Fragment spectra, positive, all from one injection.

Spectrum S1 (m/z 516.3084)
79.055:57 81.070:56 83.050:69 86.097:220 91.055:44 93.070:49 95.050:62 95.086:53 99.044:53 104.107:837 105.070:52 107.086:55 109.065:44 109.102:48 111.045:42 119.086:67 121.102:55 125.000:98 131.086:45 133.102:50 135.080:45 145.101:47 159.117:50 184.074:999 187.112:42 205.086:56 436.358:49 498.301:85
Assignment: Lipid: LPC 18:4 (C26H46NO7P, [M+H]+). Observed at 572 s.
Peak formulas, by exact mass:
  79.055 = C6H7+
  81.070 = C6H9+
  83.050 = C5H7O+
  86.097 = C5H12N+
  91.055 = C7H7+
  93.070 = C7H9+
  95.050 = C6H7O+
  95.086 = C7H11+
  99.044 = C5H7O2+
  104.107 = C5H14NO+
  105.070 = C8H9+
  107.086 = C8H11+
  109.065 = C7H9O+
  109.102 = C8H13+
  111.045 = C6H7O2+
  119.086 = C9H11+
  121.102 = C9H13+
  125.000 = C2H6O4P+
  131.086 = C10H11+
  135.080 = C9H11O+
  159.117 = C12H15+
  184.074 = C5H15NO4P+
  187.112 = C13H15O+
  205.086 = C12H13O3+

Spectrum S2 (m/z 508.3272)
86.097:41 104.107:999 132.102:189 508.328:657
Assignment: The ion is C28H46NO7+. (p = 0.93). Observed at 572 s.
Peak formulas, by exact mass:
  86.097 = C5H12N+
  104.107 = C5H14NO+
  132.102 = C6H14NO2+
  508.328 = C28H46NO7+ precursor

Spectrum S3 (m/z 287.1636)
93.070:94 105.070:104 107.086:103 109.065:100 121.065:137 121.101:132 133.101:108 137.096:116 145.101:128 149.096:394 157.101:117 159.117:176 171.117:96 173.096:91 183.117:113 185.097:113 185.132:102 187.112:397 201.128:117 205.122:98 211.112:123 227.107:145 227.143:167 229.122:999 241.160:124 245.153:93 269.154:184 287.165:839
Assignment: The ion is C18H23O3+. (p = 1.00). Observed at 569 s.
Peak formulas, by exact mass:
  93.070 = C7H9+ loss of C11H14O3
  105.070 = C8H9+ loss of C10H14O3
  107.086 = C8H11+ loss of C10H12O3
  109.065 = C7H9O+ loss of C11H14O2
  121.065 = C8H9O+ loss of C10H14O2
  121.101 = C9H13+ loss of C9H10O3
  137.096 = C9H13O+ loss of C9H10O2
  149.096 = C10H13O+ loss of C8H10O2
  157.101 = C12H13+ loss of C6H10O3
  159.117 = C12H15+ loss of C6H8O3
  171.117 = C13H15+ loss of C5H8O3
  173.096 = C12H13O+ loss of C6H10O2
  183.117 = C14H15+ loss of C4H8O3
  185.097 = C13H13O+ loss of C5H10O2
  185.132 = C14H17+ loss of C4H6O3
  187.112 = C13H15O+ loss of C5H8O2
  201.128 = C14H17O+ loss of C4H6O2
  205.122 = C13H17O2+ loss of C5H6O
  211.112 = C15H15O+ loss of C3H8O2
  227.107 = C15H15O2+ loss of C3H8O
  227.143 = C16H19O+ loss of C2H4O2
  229.122 = C15H17O2+ loss of C3H6O
  241.160 = C17H21O+ loss of CH2O2
  245.153 = C16H21O2+ loss of C2H2O
  269.154 = C18H21O2+ loss of H2O
  287.165 = C18H23O3+ precursor

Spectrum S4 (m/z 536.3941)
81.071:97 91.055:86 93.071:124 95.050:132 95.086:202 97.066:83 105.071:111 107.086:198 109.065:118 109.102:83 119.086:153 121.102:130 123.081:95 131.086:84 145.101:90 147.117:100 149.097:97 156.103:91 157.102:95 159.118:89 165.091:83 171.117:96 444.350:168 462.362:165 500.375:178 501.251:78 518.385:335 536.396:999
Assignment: The ion is C31H54NO6+. (p = 0.92). Observed at 565 s.
Peak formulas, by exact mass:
  81.071 = C6H9+
  91.055 = C7H7+
  93.071 = C7H9+
  95.050 = C6H7O+
  95.086 = C7H11+
  97.066 = C6H9O+
  105.071 = C8H9+
  107.086 = C8H11+
  109.065 = C7H9O+
  109.102 = C8H13+
  119.086 = C9H11+
  121.102 = C9H13+
  123.081 = C8H11O+
  131.086 = C10H11+
  147.117 = C11H15+
  149.097 = C10H13O+
  156.103 = C8H14NO2+
  157.102 = C12H13+
  159.118 = C12H15+
  165.091 = C10H13O2+
  171.117 = C13H15+
  500.375 = C31H50NO4+ loss of 2 H2O
  518.385 = C31H52NO5+ loss of H2O
  536.396 = C31H54NO6+ precursor

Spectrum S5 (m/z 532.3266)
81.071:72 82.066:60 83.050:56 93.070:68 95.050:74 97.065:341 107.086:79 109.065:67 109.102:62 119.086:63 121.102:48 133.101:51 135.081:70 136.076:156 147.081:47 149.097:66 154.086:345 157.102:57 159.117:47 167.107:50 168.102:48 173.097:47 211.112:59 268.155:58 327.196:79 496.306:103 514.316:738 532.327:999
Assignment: Ion C30H46NO7+, likely [M+H]+ of C30H45NO7; structure open. (p = 0.83). Observed at 564 s.
Peak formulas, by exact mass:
  81.071 = C6H9+
  82.066 = C5H8N+
  83.050 = C5H7O+
  93.070 = C7H9+
  95.050 = C6H7O+
  97.065 = C6H9O+
  107.086 = C8H11+
  109.065 = C7H9O+
  109.102 = C8H13+
  119.086 = C9H11+
  121.102 = C9H13+
  135.081 = C9H11O+
  136.076 = C8H10NO+
  147.081 = C10H11O+
  149.097 = C10H13O+
  154.086 = C8H12NO2+
  157.102 = C12H13+
  159.117 = C12H15+
  167.107 = C10H15O2+
  168.102 = C9H14NO2+
  173.097 = C12H13O+
  211.112 = C15H15O+
  268.155 = C14H22NO4+
  327.196 = C21H27O3+
  496.306 = C30H42NO5+ loss of 2 H2O
  514.316 = C30H44NO6+ loss of H2O
  532.327 = C30H46NO7+ precursor

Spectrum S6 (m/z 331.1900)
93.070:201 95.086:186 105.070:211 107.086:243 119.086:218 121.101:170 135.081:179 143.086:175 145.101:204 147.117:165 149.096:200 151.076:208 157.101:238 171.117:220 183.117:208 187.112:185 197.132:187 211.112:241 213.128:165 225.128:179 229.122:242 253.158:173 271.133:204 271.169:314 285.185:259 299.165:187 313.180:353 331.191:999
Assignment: The ion is C20H27O4+. (p = 0.99). Observed at 571 s.
Peak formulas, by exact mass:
  93.070 = C7H9+
  95.086 = C7H11+
  105.070 = C8H9+
  107.086 = C8H11+
  119.086 = C9H11+
  121.101 = C9H13+
  135.081 = C9H11O+ loss of C11H16O3
  143.086 = C11H11+ loss of C9H16O4
  147.117 = C11H15+ loss of C9H12O4
  149.096 = C10H13O+ loss of C10H14O3
  151.076 = C9H11O2+ loss of C11H16O2
  157.101 = C12H13+ loss of C8H14O4
  171.117 = C13H15+ loss of C7H12O4
  183.117 = C14H15+ loss of C6H12O4
  187.112 = C13H15O+ loss of C7H12O3
  197.132 = C15H17+ loss of C5H10O4
  211.112 = C15H15O+ loss of C5H12O3
  213.128 = C15H17O+ loss of C5H10O3
  225.128 = C16H17O+ loss of C4H10O3
  229.122 = C15H17O2+ loss of C5H10O2
  271.133 = C17H19O3+ loss of C3H8O
  285.185 = C19H25O2+ loss of CH2O2
  299.165 = C19H23O3+ loss of CH4O
  313.180 = C20H25O3+ loss of H2O
  331.191 = C20H27O4+ precursor

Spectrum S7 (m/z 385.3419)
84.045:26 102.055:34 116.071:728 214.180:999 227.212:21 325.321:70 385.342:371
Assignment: Ion C22H45N2O3+, likely [M+H]+ of C22H44N2O3; structure open. (p = 0.99). Observed at 568 s.
Peak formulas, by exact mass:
  116.071 = C5H10NO2+
  214.180 = C12H24NO2+ loss of C10H21NO
  325.321 = C20H41N2O+ loss of C2H4O2
  385.342 = C22H45N2O3+ precursor

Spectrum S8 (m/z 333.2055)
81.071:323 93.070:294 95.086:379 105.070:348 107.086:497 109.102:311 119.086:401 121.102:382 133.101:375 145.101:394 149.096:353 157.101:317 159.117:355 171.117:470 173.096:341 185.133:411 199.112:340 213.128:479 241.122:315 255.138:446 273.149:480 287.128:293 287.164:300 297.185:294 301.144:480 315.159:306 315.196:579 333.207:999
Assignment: The ion is C20H29O4+. (p = 1.00). Observed at 569 s.
Peak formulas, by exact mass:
  81.071 = C6H9+
  93.070 = C7H9+
  95.086 = C7H11+
  105.070 = C8H9+
  107.086 = C8H11+
  109.102 = C8H13+
  119.086 = C9H11+
  121.102 = C9H13+
  149.096 = C10H13O+ loss of C10H16O3
  157.101 = C12H13+ loss of C8H16O4
  159.117 = C12H15+ loss of C8H14O4
  171.117 = C13H15+ loss of C7H14O4
  173.096 = C12H13O+ loss of C8H16O3
  185.133 = C14H17+ loss of C6H12O4
  199.112 = C14H15O+ loss of C6H14O3
  213.128 = C15H17O+ loss of C5H12O3
  255.138 = C17H19O2+ loss of C3H10O2
  273.149 = C17H21O3+ loss of C3H8O
  287.164 = C18H23O3+ loss of C2H6O
  297.185 = C20H25O2+ loss of 2 H2O
  315.196 = C20H27O3+ loss of H2O
  333.207 = C20H29O4+ precursor

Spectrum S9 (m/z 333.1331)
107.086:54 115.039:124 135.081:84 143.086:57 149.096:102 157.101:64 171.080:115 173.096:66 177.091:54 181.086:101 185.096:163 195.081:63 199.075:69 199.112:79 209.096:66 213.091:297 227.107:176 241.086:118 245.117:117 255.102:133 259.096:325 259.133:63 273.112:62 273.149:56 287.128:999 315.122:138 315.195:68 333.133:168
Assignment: Ion C18H21O6+, likely [M+H]+ of C18H20O6; structure open. (p = 0.90). Observed at 566 s.
Peak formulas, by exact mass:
  107.086 = C8H11+
  115.039 = C5H7O3+
  135.081 = C9H11O+ loss of C9H10O5
  143.086 = C11H11+ loss of C7H10O6
  149.096 = C10H13O+ loss of C8H8O5
  157.101 = C12H13+ loss of C6H8O6
  171.080 = C12H11O+ loss of C6H10O5
  173.096 = C12H13O+ loss of C6H8O5
  177.091 = C11H13O2+ loss of C7H8O4
  181.086 = C10H13O3+ loss of C8H8O3
  185.096 = C13H13O+ loss of C5H8O5
  195.081 = C14H11O+ loss of C4H10O5
  199.075 = C13H11O2+ loss of C5H10O4
  199.112 = C14H15O+ loss of C4H6O5
  209.096 = C15H13O+ loss of C3H8O5
  213.091 = C14H13O2+ loss of C4H8O4
  227.107 = C15H15O2+ loss of C3H6O4
  241.086 = C15H13O3+ loss of C3H8O3
  245.117 = C15H17O3+ loss of C3H4O3
  255.102 = C16H15O3+ loss of C2H6O3
  259.096 = C15H15O4+ loss of C3H6O2
  259.133 = C16H19O3+ loss of C2H2O3
  273.112 = C16H17O4+ loss of C2H4O2
  287.128 = C17H19O4+ loss of CH2O2
  315.122 = C18H19O5+ loss of H2O
  333.133 = C18H21O6+ precursor

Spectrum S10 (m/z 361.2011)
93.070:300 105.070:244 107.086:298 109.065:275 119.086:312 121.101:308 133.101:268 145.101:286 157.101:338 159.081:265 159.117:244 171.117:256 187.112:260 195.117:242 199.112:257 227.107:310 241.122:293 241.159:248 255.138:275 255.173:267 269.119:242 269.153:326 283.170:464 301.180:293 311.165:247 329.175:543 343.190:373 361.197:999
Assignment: No confident match or formula. Observed at 571 s.

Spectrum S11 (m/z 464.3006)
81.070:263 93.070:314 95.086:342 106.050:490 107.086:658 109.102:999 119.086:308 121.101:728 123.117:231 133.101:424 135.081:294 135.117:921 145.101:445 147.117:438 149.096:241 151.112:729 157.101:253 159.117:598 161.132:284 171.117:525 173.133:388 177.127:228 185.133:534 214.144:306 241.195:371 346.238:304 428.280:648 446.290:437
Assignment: The ion is C26H42NO6+. (p = 1.00). Observed at 570 s.
Peak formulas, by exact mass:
  81.070 = C6H9+
  93.070 = C7H9+
  95.086 = C7H11+
  106.050 = C3H8NO3+
  107.086 = C8H11+
  109.102 = C8H13+
  119.086 = C9H11+
  121.101 = C9H13+
  123.117 = C9H15+
  135.081 = C9H11O+
  135.117 = C10H15+
  147.117 = C11H15+
  149.096 = C10H13O+
  151.112 = C10H15O+
  157.101 = C12H13+
  159.117 = C12H15+
  161.132 = C12H17+
  171.117 = C13H15+
  173.133 = C13H17+
  177.127 = C12H17O+
  185.133 = C14H17+
  214.144 = C11H20NO3+
  241.195 = C18H25+
  346.238 = C21H32NO3+ loss of C5H10O3
  428.280 = C26H38NO4+ loss of 2 H2O
  446.290 = C26H40NO5+ loss of H2O

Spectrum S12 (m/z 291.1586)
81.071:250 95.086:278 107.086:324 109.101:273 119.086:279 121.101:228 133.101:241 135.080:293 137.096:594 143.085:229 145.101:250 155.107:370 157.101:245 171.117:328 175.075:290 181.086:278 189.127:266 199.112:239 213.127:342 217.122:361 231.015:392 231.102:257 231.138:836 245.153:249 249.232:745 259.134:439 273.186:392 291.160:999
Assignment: The ion is C17H23O4+. (p = 1.00). Observed at 566 s.
Peak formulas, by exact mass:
  81.071 = C6H9+
  95.086 = C7H11+ loss of C10H12O4
  107.086 = C8H11+ loss of C9H12O4
  109.101 = C8H13+ loss of C9H10O4
  119.086 = C9H11+ loss of C8H12O4
  121.101 = C9H13+ loss of C8H10O4
  135.080 = C9H11O+ loss of C8H12O3
  137.096 = C9H13O+ loss of C8H10O3
  143.085 = C11H11+ loss of C6H12O4
  155.107 = C9H15O2+ loss of C8H8O2
  157.101 = C12H13+ loss of C5H10O4
  171.117 = C13H15+ loss of C4H8O4
  175.075 = C11H11O2+ loss of C6H12O2
  181.086 = C10H13O3+ loss of C7H10O
  189.127 = C13H17O+ loss of C4H6O3
  199.112 = C14H15O+ loss of C3H8O3
  213.127 = C15H17O+ loss of C2H6O3
  217.122 = C14H17O2+ loss of C3H6O2
  231.102 = C14H15O3+ loss of C3H8O
  231.138 = C15H19O2+ loss of C2H4O2
  245.153 = C16H21O2+ loss of CH2O2
  259.134 = C16H19O3+ loss of CH4O
  291.160 = C17H23O4+ precursor

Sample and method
Source given for the study: environmental samples
Acquired on: Q Exactive
Preparation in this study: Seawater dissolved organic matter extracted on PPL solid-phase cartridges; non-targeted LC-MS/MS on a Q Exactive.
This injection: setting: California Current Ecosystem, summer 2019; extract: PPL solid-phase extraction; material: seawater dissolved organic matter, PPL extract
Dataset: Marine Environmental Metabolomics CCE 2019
